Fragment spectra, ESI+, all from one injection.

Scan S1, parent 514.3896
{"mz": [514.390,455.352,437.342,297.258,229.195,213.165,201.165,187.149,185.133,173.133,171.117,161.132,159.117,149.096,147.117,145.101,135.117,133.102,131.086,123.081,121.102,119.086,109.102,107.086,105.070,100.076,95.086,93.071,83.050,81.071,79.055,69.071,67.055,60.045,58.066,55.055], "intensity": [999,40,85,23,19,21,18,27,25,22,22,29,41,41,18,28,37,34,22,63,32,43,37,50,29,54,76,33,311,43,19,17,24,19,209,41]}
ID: Ion formula C32H52NO4+; adduct and structure open. Collision energy 27.5.

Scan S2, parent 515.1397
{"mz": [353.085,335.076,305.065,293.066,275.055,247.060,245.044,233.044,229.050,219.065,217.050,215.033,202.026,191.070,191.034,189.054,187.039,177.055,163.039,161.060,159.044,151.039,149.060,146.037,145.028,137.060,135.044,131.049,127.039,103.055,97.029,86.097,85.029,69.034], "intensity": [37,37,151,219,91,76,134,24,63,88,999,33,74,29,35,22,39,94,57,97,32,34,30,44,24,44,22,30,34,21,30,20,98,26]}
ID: Ion formula C22H27O14+; adduct and structure open. Collision energy 27.5.

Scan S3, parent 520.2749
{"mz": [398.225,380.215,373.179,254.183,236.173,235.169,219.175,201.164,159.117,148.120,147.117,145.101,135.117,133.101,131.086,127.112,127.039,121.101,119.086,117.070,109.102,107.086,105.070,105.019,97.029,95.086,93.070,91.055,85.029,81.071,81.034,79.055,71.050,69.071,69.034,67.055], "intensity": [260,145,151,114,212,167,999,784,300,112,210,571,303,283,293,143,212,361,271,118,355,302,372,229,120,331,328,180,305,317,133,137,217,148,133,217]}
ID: Likely formula C24H38O11 ([M+NH4]+, ion C24H42NO11+). Collision energy 27.5.

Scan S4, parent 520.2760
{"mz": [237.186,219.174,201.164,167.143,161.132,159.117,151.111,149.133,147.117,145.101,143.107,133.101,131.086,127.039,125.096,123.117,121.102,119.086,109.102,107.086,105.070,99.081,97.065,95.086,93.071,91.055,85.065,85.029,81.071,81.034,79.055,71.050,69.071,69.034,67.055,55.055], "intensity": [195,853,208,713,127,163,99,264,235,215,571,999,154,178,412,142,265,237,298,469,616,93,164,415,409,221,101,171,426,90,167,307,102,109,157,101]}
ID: Likely formula C24H38O11 ([M+NH4]+, ion C24H42NO11+). Collision energy 27.5.

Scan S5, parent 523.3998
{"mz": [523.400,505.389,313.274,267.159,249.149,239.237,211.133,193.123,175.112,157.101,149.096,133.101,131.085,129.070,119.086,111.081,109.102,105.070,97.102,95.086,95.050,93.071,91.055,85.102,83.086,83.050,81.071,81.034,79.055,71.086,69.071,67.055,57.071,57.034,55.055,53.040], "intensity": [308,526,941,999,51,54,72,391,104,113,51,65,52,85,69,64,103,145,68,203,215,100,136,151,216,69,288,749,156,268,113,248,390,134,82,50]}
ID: Likely formula C31H54O6 ([M+H]+, ion C31H55O6+). Collision energy 27.5.

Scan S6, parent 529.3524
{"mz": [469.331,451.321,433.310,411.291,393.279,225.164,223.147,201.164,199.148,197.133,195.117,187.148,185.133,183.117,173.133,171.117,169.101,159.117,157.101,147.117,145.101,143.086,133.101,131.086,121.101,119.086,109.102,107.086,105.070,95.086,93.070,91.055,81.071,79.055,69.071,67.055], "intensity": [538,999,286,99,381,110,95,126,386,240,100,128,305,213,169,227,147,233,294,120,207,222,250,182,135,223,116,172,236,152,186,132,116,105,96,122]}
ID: Ion formula C32H49O6+; adduct and structure open. Collision energy 27.5.

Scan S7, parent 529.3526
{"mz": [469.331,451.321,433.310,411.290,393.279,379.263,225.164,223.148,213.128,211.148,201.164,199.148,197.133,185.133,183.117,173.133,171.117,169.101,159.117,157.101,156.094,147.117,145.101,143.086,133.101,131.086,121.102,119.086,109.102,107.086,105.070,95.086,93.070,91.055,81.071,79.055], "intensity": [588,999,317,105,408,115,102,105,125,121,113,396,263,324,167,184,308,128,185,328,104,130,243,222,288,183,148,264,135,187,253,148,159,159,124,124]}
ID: Ion formula C32H49O6+; adduct and structure open. Collision energy 27.5.

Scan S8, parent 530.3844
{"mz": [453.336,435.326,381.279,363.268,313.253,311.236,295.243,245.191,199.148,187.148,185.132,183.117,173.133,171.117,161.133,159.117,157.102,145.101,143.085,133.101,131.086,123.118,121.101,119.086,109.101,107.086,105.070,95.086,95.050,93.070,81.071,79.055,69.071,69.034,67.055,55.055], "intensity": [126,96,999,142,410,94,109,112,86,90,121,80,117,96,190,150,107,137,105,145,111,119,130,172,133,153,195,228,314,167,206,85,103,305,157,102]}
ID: Likely formula C32H48O5 ([M+NH4]+, ion C32H52NO5+). Collision energy 27.5.
Ranked candidates for C32H48O5 [M+NH4]+: CC(=O)OC1OC(C2OC2(C)C)CC1C1CCC2(C)C3=CCC4C(C)(C)C(=O)CCC4(C)C3CCC12C: 0.18; not listed: 0.82

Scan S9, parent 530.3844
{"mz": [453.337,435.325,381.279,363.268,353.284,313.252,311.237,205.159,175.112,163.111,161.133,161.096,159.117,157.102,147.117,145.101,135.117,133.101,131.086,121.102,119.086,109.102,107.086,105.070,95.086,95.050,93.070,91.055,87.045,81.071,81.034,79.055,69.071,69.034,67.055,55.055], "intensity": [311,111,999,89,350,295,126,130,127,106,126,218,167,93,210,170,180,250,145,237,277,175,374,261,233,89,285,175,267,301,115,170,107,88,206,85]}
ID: Likely formula C32H48O5 ([M+NH4]+, ion C32H52NO5+). Collision energy 27.5.
Ranked candidates for C32H48O5 [M+NH4]+: CC(=O)OC1OC(C2OC2(C)C)CC1C1CCC2(C)C3=CCC4C(C)(C)C(=O)CCC4(C)C3CCC12C: 0.17; not listed: 0.83

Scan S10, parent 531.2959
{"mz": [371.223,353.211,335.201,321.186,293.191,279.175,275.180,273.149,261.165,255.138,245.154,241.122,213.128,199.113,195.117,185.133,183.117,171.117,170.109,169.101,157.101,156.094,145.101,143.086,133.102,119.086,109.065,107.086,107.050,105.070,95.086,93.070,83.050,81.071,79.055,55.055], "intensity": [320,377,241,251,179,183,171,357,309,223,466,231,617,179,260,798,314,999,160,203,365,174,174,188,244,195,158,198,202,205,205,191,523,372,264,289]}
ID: Ion formula C30H43O8+; adduct and structure open. Collision energy 27.5.

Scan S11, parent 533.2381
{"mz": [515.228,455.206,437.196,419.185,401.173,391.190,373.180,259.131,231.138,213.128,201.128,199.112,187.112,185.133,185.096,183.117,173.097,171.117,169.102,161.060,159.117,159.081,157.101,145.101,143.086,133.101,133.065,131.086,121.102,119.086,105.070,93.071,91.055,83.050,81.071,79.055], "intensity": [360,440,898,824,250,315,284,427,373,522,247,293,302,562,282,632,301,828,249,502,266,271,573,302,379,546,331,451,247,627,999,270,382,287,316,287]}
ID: Ion formula C28H37O10+; adduct and structure open. Collision energy 27.5.

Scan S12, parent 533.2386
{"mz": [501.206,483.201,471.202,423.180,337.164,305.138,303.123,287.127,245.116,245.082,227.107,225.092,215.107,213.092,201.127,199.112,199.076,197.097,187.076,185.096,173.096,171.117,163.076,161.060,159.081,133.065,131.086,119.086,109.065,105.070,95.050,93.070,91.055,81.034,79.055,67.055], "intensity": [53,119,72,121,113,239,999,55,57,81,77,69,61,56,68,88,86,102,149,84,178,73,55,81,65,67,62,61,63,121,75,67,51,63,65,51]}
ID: Likely formula C28H36O10 ([M+H]+, ion C28H37O10+). Collision energy 27.5.

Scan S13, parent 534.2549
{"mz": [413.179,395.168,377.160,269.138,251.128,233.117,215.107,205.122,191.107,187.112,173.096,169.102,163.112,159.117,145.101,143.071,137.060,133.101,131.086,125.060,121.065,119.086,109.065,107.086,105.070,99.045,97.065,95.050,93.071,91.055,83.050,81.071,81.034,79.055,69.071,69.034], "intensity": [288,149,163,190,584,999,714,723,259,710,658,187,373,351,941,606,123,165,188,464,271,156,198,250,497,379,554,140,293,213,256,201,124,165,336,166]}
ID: Likely formula C24H36O12 ([M+NH4]+, ion C24H40NO12+). Collision energy 27.5.

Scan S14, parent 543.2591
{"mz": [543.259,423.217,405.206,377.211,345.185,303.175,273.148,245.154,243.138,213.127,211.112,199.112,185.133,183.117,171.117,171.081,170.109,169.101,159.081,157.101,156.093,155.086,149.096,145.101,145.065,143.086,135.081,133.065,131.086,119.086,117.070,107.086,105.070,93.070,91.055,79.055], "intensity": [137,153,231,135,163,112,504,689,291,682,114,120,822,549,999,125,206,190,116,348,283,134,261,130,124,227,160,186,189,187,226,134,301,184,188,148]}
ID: Ion formula C30H39O9+; adduct and structure open. Collision energy 27.5.

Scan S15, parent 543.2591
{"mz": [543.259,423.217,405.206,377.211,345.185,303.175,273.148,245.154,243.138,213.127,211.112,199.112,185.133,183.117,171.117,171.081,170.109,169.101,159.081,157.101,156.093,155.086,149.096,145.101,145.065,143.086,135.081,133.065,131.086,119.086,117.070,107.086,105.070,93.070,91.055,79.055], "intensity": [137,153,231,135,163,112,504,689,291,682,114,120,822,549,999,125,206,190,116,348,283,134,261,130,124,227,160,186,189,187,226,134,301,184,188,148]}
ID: Ion formula C30H39O9+; adduct and structure open. Collision energy 27.5.

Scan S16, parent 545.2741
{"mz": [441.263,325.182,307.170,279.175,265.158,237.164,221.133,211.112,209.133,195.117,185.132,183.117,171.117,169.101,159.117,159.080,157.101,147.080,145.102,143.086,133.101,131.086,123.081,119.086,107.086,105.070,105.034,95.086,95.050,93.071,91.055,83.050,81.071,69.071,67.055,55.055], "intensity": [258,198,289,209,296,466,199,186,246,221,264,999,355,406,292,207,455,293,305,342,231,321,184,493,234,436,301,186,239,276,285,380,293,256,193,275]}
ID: Ion formula C30H41O9+; adduct and structure open. Collision energy 27.5.

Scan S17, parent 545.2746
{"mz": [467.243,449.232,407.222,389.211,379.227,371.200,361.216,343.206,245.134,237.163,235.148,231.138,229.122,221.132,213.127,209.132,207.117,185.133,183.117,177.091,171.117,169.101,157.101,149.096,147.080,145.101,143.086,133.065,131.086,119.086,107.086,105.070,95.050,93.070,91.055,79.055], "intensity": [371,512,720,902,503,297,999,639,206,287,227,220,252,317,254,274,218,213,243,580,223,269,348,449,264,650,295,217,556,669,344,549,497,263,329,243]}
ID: Likely formula C30H40O9 ([M+H]+, ion C30H41O9+). Collision energy 27.5.

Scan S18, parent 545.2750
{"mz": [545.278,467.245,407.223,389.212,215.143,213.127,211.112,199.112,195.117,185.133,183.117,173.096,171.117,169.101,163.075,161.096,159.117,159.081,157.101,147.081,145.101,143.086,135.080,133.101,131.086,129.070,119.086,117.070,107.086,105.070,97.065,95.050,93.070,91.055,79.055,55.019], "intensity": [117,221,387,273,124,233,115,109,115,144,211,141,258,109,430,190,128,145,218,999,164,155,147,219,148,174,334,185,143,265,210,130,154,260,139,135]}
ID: Ion formula C30H41O9+; adduct and structure open. Collision energy 27.5.

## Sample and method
Study organism: Melia azedarach
Acquired on: Q Exactive
Title: Reference metabolome of Melia azedarach, several tissues, redundant spectra removed
